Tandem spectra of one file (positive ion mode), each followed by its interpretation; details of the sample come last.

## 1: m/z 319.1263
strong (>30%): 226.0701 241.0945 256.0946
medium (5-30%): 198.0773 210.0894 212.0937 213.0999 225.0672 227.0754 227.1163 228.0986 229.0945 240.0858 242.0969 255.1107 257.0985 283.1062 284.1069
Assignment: Likely formula C16H18N2O5 ([M+H]+, ion C16H19N2O5+). Estimated probability 0.94. Retention time: 199 s.
Annotated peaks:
  m/z 198.0773 C9H12NO4+ (C7H7NO lost)
  m/z 210.0894 C14H12NO+ (C2H7NO4 lost)
  m/z 225.0672 C13H9N2O2+ (C3H10O3 lost)
  m/z 226.0701 C10H12NO5+ (C6H7N lost)
  m/z 227.1163 C14H15N2O+ (C2H4O4 lost)
  m/z 240.0858 C11H14NO5+ (C5H5N lost)
  m/z 255.1107 C15H15N2O2+ (CH2O2 + H2O lost)
  m/z 256.0946 C15H14NO3+ (CH5NO2 lost)
  m/z 283.1062 C16H15N2O3+ (2 H2O lost)
Ranked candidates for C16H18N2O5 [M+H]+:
  0.10 C=CC1=C(C)C(O)(C=C2NC(=O)C(CCC(=O)O)=C2C)NC1=O
  0.08 C=CC1=C(C)C(=O)NC1(O)C=C1NC(=O)C(CCC(=O)O)=C1C
  0.05 C=CC1=C(C)C(=O)NC1=CC1(O)NC(=O)C(CCC(=O)O)=C1C
  0.77 other

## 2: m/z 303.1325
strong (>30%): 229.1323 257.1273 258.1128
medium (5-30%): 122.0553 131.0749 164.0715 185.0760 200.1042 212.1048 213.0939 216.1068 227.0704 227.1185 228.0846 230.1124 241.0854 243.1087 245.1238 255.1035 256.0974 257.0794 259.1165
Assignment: Best ion formula, uncertain: C16H19N2O4+. Estimated probability 0.55. Retention time: 210 s.
Annotated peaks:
  m/z 164.0715 C9H10NO2+ (C7H9NO2 lost)
  m/z 227.0704 C14H11O3+ (C2H8N2O lost)
  m/z 227.1185 C14H15N2O+ (C2H4O3 lost)
  m/z 229.1323 C14H17N2O+ (C2H2O3 lost)
  m/z 241.0854 C15H13O3+ (CH6N2O lost)
  m/z 256.0974 C15H14NO3+ (CH5NO lost)
  m/z 257.0794 C15H13O4+ (CH6N2 lost)
  m/z 257.1273 C15H17N2O2+ (CH2O2 lost)
  m/z 258.1128 C15H16NO3+ (CH3NO lost)

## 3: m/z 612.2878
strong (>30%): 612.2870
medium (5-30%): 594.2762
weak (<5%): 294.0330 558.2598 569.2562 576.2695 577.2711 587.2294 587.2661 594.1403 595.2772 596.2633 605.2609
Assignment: Level 4: C34H41F3N3O2S+. Retention time: 231 s.
Annotated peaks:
  m/z 558.2598 C32H39F3NO2S+ (C2H2N2 lost)
  m/z 576.2695 C34H37F3N3S+ (2 H2O lost)
  m/z 594.2762 C34H39F3N3OS+ (H2O lost)
  m/z 612.2870 C34H41F3N3O2S+ precursor

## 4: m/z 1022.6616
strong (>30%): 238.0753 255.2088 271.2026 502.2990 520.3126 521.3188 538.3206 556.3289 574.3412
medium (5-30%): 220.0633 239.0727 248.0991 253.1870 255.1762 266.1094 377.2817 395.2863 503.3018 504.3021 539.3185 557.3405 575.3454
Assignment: Unknown. Retention time: 243 s.

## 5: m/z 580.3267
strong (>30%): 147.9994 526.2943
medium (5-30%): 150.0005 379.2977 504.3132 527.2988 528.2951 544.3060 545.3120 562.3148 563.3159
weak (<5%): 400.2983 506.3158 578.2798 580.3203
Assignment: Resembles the [M+Na]+ spectrum of (((3a,7a,14a)-3,7,14-trihydroxy-24-oxocholan-24-yl)amino)ethanesulfonic acid (CC(CCC(=O)NCCS(=O)(=O)O)C1CCC2(O)C3C(O)CC4CC(O)CCC4(C)C3CCC12C, m/z 538.2809); the precursor differs by +C3H6. Ion C29H51NNaO7S+, neutral C29H51NO7S. The scaffold is a hypothesis. Retention time: 280 s.
Annotated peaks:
  m/z 147.9994 C5H3NNaO3+
  m/z 562.3148 C29H49NNaO6S+ (H2O lost)
  m/z 580.3203 C29H51NNaO7S+ precursor

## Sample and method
Source given for the study: animalia
Mass spectrometer: maXis
Preparation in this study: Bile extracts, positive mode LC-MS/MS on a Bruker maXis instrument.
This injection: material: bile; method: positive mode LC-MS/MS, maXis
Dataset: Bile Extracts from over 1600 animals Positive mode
Tags: Bile Acids, Animals, Bile Salts
